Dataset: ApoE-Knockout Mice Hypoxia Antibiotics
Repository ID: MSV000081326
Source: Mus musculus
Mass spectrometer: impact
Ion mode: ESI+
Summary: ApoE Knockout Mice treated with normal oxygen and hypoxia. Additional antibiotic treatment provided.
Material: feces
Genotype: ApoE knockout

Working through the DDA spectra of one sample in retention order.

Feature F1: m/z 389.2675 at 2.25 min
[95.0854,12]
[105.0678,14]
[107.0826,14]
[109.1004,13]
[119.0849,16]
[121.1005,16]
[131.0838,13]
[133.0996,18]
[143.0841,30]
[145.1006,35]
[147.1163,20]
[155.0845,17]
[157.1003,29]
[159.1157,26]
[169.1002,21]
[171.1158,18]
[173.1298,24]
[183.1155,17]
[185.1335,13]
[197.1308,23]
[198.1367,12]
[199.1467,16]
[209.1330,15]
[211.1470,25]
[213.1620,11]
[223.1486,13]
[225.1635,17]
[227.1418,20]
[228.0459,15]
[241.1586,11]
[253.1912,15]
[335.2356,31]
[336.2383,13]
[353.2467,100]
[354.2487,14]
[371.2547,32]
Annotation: C24H40O6, seen as [M+H-2H2O]+. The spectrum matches 3alpha,6beta,7beta,12alpha-Tetrahydroxy-5beta-cholan-24-oic Acid, CC(CCC(=O)O)C1CCC2C3C(O)C(O)C4CC(O)CCC4(C)C3CC(O)C12C (MSI level 2). Ambiguous: 1beta-Hydroxycholic acid (CC(CCC(=O)O)C1CCC2C3C(O)CC4CC(O)CC(O)C4(C)C3CC(O)C12C) fits too.
Peak formulas, by exact mass: 353.2467 C24H33O2+ (loss of 2 H2O); 335.2356 C24H31O+ (loss of 3 H2O); 227.1418 C16H19O+; 225.1635 C17H21+; 213.1620 C16H21+; 211.1470 C16H19+; 199.1467 C15H19+; 197.1308 C15H17+; 183.1155 C14H15+; 171.1158 C13H15+; 169.1002 C13H13+; 159.1157 C12H15+; 157.1003 C12H13+; 155.0845 C12H11+; 147.1163 C11H15+; 145.1006 C11H13+; 143.0841 C11H11+; 133.0996 C10H13+; 119.0849 C9H11+; 95.0854 C7H11+

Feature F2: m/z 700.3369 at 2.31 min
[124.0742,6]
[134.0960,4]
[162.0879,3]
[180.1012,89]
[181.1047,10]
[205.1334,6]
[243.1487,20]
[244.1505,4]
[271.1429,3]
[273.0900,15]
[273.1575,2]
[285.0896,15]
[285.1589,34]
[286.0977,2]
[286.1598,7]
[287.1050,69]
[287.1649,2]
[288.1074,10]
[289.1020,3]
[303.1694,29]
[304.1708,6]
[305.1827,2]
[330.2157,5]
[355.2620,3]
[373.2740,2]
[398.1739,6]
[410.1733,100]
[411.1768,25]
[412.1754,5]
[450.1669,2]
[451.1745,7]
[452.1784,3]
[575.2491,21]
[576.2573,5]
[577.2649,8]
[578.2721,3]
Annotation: Likely formula C35H49N5O8S ([M+H]+, ion C35H50N5O8S+).
Chance of each structure for C35H49N5O8S [M+H]+: CCC1=C(C)C(Cc2[nH]c(Cc3[nH]c(CC4NC(=O)C(C)=C4CC)c(C)c3CCC(=O)O)c(CCC(=O)NCCS(=O)(=O)O)c2C)NC1=O (in silico) (0.06); CCC1=C(C)C(Cc2[nH]c(Cc3[nH]c(CC4NC(=O)C(C)=C4CC)c(C)c3CCC(=O)NCCS(=O)(=O)O)c(CCC(=O)O)c2C)NC1=O (in silico) (0.05); none of these (0.89)
Peak formulas, by exact mass: 576.2573 C33H38NO8+; 575.2491 C28H39N4O7S+; 451.1745 C26H27O7+; 410.1733 C19H28N3O5S+; 330.2157 C19H28N3O2+; 303.1694 C17H23N2O3+; 243.1487 C15H19N2O+; 205.1334 C12H17N2O+; 180.1012 C10H14NO2+; 134.0960 C9H12N+

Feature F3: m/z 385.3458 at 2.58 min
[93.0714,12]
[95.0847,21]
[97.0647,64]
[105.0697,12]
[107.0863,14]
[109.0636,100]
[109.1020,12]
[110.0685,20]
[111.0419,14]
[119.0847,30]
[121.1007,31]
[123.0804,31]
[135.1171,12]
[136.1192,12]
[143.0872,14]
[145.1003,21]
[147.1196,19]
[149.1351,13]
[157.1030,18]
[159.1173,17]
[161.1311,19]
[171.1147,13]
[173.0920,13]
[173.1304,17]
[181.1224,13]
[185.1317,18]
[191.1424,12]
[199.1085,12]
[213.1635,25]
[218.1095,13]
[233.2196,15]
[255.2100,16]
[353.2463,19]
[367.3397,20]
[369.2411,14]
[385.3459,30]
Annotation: Composition C27H45O+; not identified further. Likely class: Steroids and steroid derivatives.
Peak formulas, by exact mass: 385.3459 precursor; 255.2100 C19H27+; 213.1635 C16H21+; 191.1424 C13H19O+; 185.1317 C14H17+; 161.1311 C12H17+; 145.1003 C11H13+; 135.1171 C10H15+; 123.0804 C8H11O+; 121.1007 C9H13+; 119.0847 C9H11+; 109.0636 C7H9O+; 105.0697 C8H9+; 97.0647 C6H9O+; 95.0847 C7H11+

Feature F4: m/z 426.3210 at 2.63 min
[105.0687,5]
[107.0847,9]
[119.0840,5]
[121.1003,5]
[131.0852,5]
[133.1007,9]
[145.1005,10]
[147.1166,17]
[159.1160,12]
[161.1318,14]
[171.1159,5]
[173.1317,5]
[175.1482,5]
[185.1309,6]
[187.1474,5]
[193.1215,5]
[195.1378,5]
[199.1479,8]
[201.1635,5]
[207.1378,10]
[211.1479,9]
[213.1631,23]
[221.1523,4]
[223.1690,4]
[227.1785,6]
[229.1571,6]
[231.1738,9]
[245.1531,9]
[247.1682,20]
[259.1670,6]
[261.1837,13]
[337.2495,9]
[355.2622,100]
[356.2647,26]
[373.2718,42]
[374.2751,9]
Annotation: [M+NH4]+ of C24H40O5. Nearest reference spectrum cholic acid, CC(CCC(=O)O)C1CCC2C3C(O)CC4CC(O)CCC4(C)C3CC(O)C12C; the fit is partial, so an isomer is as likely. Belongs to Lipids and lipid-like molecules / Steroids and steroid derivatives.
Peak formulas, by exact mass: 373.2718 C24H37O3+ (loss of 2 H2O + NH3); 355.2622 C24H35O2+ (loss of H9NO3); 227.1785 C17H23+; 213.1631 C16H21+; 211.1479 C16H19+; 207.1378 C13H19O2+; 201.1635 C15H21+; 199.1479 C15H19+; 187.1474 C14H19+; 185.1309 C14H17+; 175.1482 C13H19+; 173.1317 C13H17+; 161.1318 C12H17+; 159.1160 C12H15+; 147.1166 C11H15+; 145.1005 C11H13+; 133.1007 C10H13+; 131.0852 C10H11+; 121.1003 C9H13+; 119.0840 C9H11+; 107.0847 C8H11+; 105.0687 C8H9+

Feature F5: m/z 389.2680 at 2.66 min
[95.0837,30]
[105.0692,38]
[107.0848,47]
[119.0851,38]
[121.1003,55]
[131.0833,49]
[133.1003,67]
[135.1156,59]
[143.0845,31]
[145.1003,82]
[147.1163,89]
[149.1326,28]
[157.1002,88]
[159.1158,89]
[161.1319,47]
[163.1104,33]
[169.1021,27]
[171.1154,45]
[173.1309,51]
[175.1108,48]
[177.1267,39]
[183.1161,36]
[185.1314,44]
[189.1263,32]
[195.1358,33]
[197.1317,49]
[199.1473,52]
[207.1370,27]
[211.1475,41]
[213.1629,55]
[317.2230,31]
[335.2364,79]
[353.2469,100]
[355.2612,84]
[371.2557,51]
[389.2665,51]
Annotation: Composition C24H37O4+; not identified further. Likely class: Steroids and steroid derivatives.
Peak formulas, by exact mass: 389.2665 precursor; 371.2557 C24H35O3+ (loss of H2O); 353.2469 C24H33O2+ (loss of 2 H2O); 335.2364 C24H31O+ (loss of 3 H2O); 213.1629 C16H21+; 211.1475 C16H19+; 207.1370 C13H19O2+; 199.1473 C15H19+; 197.1317 C15H17+; 189.1263 C13H17O+; 185.1314 C14H17+; 183.1161 C14H15+; 177.1267 C12H17O+; 175.1108 C12H15O+; 173.1309 C13H17+; 171.1154 C13H15+; 163.1104 C11H15O+; 161.1319 C12H17+; 159.1158 C12H15+; 157.1002 C12H13+; 149.1326 C11H17+; 147.1163 C11H15+; 145.1003 C11H13+; 143.0845 C11H11+; 135.1156 C10H15+; 133.1003 C10H13+; 121.1003 C9H13+; 119.0851 C9H11+; 107.0848 C8H11+; 105.0692 C8H9+

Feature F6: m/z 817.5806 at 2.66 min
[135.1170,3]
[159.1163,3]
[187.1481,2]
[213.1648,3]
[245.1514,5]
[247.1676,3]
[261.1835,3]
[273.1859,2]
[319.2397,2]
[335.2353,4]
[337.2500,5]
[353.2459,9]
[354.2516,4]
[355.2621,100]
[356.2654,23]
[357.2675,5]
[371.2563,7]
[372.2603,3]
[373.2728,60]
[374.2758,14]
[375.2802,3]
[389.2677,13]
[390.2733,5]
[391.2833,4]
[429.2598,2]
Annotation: Composition C48H81O10+; not identified further.
Peak formulas, by exact mass: 389.2677 C24H37O4+; 373.2728 C24H37O3+; 371.2563 C24H35O3+; 355.2621 C24H35O2+; 353.2459 C24H33O2+; 337.2500 C24H33O+

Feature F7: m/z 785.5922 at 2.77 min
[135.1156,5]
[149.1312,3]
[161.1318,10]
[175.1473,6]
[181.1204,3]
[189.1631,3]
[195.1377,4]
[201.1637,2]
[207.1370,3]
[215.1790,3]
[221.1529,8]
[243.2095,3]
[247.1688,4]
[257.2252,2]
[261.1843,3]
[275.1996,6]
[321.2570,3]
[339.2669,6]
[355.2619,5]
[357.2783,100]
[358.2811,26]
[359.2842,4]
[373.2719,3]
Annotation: Composition C48H81O8+; not identified further. Likely class: Steroids and steroid derivatives.
Chance of each structure for C24H40O4 [2M+H]+: Deoxycholic acid, CC(CCC(=O)O)C1CCC2C3CCC4CC(O)CCC4(C)C3CC(O)C12C (0.30); ChenoDeoxyCholic acid, CC(CCC(=O)O)C1CCC2C3C(O)CC4CC(O)CCC4(C)C3CCC12C (0.13); Hyodeoxycholic acid, CC(CCC(=O)O)C1CCC2C3CC(O)C4CC(O)CCC4(C)C3CCC12C (0.05); CC(CCC(=O)O)C1CCC2C3CCC4CC(O)CCC4(C)C3C(O)CC12C (0.04); 1beta,3alpha-Dihydroxy-5beta-cholan-24-oic Acid, CC(CCC(=O)O)C1CCC2C3CCC4CC(O)CC(O)C4(C)C3CCC12C (0.03); none of these (0.45)
Peak formulas, by exact mass: 357.2783 C24H37O2+; 355.2619 C24H35O2+; 339.2669 C24H35O+; 275.1996 C18H27O2+; 221.1529 C14H21O2+; 175.1473 C13H19+; 161.1318 C12H17+; 135.1156 C10H15+

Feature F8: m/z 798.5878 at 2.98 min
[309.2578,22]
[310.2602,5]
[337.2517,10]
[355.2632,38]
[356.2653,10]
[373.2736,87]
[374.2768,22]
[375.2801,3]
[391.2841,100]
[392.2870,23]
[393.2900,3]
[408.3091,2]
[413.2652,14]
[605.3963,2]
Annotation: Composition C48H80NO8+; not identified further. Another ion of the same compound would help confirm this.
Peak formulas, by exact mass: 413.2652 C26H37O4+; 391.2841 C24H39O4+; 373.2736 C24H37O3+; 337.2517 C24H33O+

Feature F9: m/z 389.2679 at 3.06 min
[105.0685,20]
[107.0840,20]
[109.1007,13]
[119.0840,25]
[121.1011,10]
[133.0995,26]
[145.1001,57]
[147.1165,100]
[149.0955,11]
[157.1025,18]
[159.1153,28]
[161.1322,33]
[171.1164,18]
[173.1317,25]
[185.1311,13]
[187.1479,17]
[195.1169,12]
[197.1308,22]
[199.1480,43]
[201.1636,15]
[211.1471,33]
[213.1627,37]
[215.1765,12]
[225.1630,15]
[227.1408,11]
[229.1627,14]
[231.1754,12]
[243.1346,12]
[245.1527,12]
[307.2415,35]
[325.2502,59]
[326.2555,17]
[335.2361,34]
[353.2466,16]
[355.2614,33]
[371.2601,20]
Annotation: Composition C24H37O4+; not identified further. Likely class: Steroids and steroid derivatives.
Peak formulas, by exact mass: 353.2466 C24H33O2+ (loss of 2 H2O); 335.2361 C24H31O+ (loss of 3 H2O); 325.2502 C23H33O+ (loss of CH2O2 + H2O); 307.2415 C23H31+ (loss of CH6O4); 245.1527 C16H21O2+; 225.1630 C17H21+; 213.1627 C16H21+; 211.1471 C16H19+; 201.1636 C15H21+; 199.1480 C15H19+; 197.1308 C15H17+; 195.1169 C15H15+; 187.1479 C14H19+; 185.1311 C14H17+; 173.1317 C13H17+; 171.1164 C13H15+; 161.1322 C12H17+; 159.1153 C12H15+; 149.0955 C10H13O+; 147.1165 C11H15+; 145.1001 C11H13+; 121.1011 C9H13+; 119.0840 C9H11+; 109.1007 C8H13+; 105.0685 C8H9+

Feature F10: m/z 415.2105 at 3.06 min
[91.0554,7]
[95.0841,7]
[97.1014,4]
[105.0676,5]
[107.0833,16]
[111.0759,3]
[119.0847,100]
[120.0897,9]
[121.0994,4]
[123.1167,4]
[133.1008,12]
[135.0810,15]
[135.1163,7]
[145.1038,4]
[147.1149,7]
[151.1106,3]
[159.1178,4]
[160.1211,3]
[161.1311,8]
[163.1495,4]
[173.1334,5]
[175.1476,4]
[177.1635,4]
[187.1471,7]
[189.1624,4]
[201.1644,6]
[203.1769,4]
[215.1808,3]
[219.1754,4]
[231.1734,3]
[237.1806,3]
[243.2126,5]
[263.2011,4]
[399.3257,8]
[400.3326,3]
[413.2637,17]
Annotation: Composition C24H31O6+; not identified further.
Peak formulas, by exact mass: 187.1471 C14H19+; 177.1635 C13H21+; 175.1476 C13H19+; 161.1311 C12H17+; 135.1163 C10H15+; 133.1008 C10H13+; 123.1167 C9H15+; 119.0847 C9H11+; 97.1014 C7H13+

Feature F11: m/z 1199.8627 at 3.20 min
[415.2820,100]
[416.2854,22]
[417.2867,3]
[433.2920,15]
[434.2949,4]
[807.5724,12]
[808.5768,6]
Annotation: No annotation.

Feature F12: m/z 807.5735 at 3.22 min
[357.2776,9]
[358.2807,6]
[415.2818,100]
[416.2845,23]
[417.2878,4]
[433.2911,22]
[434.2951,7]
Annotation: Composition C48H80NaO8+; not identified further. Likely class: Steroids and steroid derivatives.
Peak formulas, by exact mass: 433.2911 C24H42NaO5+; 415.2818 C26H39O4+; 357.2776 C24H37O2+

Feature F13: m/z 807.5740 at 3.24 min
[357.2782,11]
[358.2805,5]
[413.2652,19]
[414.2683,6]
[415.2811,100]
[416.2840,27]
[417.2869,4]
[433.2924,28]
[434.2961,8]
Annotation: Composition C48H80NaO8+; not identified further. Likely class: Steroids and steroid derivatives.
Peak formulas, by exact mass: 433.2924 C26H41O5+; 357.2782 C24H37O2+

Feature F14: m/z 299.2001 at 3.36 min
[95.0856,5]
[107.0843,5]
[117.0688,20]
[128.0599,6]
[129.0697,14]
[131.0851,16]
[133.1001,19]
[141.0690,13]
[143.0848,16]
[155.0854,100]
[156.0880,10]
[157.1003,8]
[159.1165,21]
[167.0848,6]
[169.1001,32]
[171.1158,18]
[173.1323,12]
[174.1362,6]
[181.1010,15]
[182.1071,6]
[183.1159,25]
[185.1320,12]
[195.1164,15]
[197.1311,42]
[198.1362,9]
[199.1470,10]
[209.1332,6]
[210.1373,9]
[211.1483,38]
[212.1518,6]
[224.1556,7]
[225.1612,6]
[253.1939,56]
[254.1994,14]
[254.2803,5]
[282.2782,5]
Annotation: Likely formula C20H26O2 ([M+H]+, ion C20H27O2+). Likely class: Prenol lipids.
Chance of each structure: CC(C)c1ccc2c(c1)C(O)CC1C(C)(C(=O)O)CCCC21C as [M+H-H2O]+ (0.17); CC(C)c1ccc2c(c1)CC=C1C(C)(C(=O)O)CCCC12C as [M+H]+ (0.05); CC(C)c1ccc2c(c1)CC1OC(=O)C3(C)CCCC2(C)C13 as [M+H]+ (0.05); none of these (0.73)
Peak formulas, by exact mass: 253.1939 C19H25+ (loss of CH2O2); 199.1470 C15H19+; 197.1311 C15H17+; 195.1164 C15H15+; 185.1320 C14H17+; 183.1159 C14H15+; 181.1010 C14H13+; 173.1323 C13H17+; 171.1158 C13H15+; 169.1001 C13H13+; 167.0848 C13H11+; 159.1165 C12H15+; 157.1003 C12H13+; 155.0854 C12H11+; 143.0848 C11H11+; 141.0690 C11H9+; 133.1001 C10H13+; 131.0851 C10H11+; 129.0697 C10H9+; 117.0688 C9H9+; 107.0843 C8H11+; 95.0856 C7H11+

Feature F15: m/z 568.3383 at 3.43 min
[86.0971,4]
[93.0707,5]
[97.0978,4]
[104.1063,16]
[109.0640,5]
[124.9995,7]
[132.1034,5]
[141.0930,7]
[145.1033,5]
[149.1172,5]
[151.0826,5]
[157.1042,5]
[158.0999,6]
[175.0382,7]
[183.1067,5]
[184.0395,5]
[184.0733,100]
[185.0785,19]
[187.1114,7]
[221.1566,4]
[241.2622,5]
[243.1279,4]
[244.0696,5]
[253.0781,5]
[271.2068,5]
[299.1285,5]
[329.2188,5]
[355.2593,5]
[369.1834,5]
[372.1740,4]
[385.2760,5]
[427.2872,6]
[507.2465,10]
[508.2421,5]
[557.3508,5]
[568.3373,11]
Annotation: LPC 22:6, C30H50NO7P, [M+H]+; lysophosphatidylcholine by its class-specific fragments.
Peak formulas, by exact mass: 568.3373 precursor; 355.2593 C17H40O5P+; 187.1114 C13H15O+; 184.0733 C5H15NO4P+; 175.0382 C10H7O3+; 149.1172 C7H17O3+; 124.9995 C2H6O4P+; 109.0640 C7H9O+; 104.1063 C5H14NO+

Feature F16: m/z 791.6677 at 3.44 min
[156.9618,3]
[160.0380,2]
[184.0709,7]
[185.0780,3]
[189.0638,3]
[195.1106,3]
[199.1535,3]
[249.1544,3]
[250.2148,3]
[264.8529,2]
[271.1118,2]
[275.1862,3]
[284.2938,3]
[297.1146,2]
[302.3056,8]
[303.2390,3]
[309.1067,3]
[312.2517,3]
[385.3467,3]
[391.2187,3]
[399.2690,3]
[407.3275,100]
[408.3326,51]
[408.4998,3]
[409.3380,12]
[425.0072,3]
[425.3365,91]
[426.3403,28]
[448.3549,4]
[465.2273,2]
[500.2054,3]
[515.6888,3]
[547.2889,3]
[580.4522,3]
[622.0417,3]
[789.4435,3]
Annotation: Composition C54H88NaO2+; not identified further. Likely class: Steroids and steroid derivatives.
Peak formulas, by exact mass: 425.3365 C27H46NaO2+

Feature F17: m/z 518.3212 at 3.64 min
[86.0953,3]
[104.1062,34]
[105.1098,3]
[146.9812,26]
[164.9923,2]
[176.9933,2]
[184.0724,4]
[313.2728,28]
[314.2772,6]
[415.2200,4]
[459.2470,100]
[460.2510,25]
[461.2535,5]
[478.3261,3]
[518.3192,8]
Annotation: Level 3: C24H50NO7P | [M+Na]+ | LPC 16:0 or isomer.
Peak formulas, by exact mass: 518.3192 precursor; 459.2470 C21H41NaO7P+ (loss of C3H9N); 415.2200 C19H37NaO6P+; 313.2728 C19H37O3+; 146.9812 C2H5NaO4P+; 104.1062 C5H14NO+; 86.0953 C5H12N+

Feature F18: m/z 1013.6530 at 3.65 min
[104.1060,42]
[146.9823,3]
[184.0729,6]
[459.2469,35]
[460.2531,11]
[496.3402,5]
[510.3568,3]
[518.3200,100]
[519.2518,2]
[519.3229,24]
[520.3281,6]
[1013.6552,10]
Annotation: Composition C48H100N2NaO14P2+; not identified further. Likely class: Glycerophospholipids.
Peak formulas, by exact mass: 1013.6552 precursor; 104.1060 C5H14NO+
